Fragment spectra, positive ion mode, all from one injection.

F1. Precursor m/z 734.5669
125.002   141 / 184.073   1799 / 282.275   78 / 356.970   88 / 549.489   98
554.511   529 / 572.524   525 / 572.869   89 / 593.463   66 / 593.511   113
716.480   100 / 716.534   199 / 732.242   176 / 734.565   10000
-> Lipid: PC 32:0 (C40H80NO8P, [M+H]+). tR 5.7 min.
Peak assignments: 184.073 C5H15NO4P+ | 549.489 C35H65O4+ (loss of C5H16NO4P) | 572.524 C34H70NO5+ (loss of C6H11O3P) | 593.511 C37H69O5+ (loss of C3H12NO3P) | 734.565 precursor

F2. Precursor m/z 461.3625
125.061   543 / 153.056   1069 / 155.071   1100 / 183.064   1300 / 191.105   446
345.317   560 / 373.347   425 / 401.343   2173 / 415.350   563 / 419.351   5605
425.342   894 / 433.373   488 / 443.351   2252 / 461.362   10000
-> Ion formula C29H49O4+; adduct and structure open. Confidence 0.97. tR 5.7 min.
Peak assignments: 125.061 C7H9O2+ | 155.071 C8H11O3+ | 345.317 C24H41O+ (loss of C5H8O3) | 373.347 C26H45O+ (loss of C3H4O3) | 401.343 C27H45O2+ (loss of C2H4O2) | 419.351 C27H47O3+ (loss of C2H2O) | 425.342 C29H45O2+ (loss of 2 H2O) | 443.351 C29H47O3+ (loss of H2O) | 461.362 precursor

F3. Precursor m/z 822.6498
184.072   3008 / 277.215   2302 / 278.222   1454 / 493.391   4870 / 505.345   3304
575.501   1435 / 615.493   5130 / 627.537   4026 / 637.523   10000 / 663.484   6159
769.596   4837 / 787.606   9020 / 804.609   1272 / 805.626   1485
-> No annotation. tR 5.8 min.

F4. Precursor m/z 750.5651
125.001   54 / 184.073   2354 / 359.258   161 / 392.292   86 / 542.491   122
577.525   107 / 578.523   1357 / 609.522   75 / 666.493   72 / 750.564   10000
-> Lipid PS O-34:0 (C40H80NO9P, [M+H]+); chains and positions are not fixed. Confidence 0.93. tR 5.8 min.
Peak assignments: 184.073 C5H15NO4P+ | 359.258 C23H35O3+ | 750.564 precursor

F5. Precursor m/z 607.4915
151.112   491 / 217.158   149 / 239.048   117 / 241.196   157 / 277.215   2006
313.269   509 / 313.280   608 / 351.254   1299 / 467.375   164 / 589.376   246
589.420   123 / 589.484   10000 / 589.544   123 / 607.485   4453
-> Ion C37H67O6+, likely [M+H]+ of C37H66O6; structure open. Class: Glycerolipids. Confidence 0.97. tR 6.0 min.
Peak assignments: 151.112 C10H15O+ | 277.215 C18H29O2+ | 351.254 C21H35O4+ | 589.484 C37H65O5+ (loss of H2O)

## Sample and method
Organism listed for the study: Homo sapiens/Rattus norvegicus
Study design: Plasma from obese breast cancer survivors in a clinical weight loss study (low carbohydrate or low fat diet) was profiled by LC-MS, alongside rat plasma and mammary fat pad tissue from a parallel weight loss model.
Method: QTOF positive mode
Dataset: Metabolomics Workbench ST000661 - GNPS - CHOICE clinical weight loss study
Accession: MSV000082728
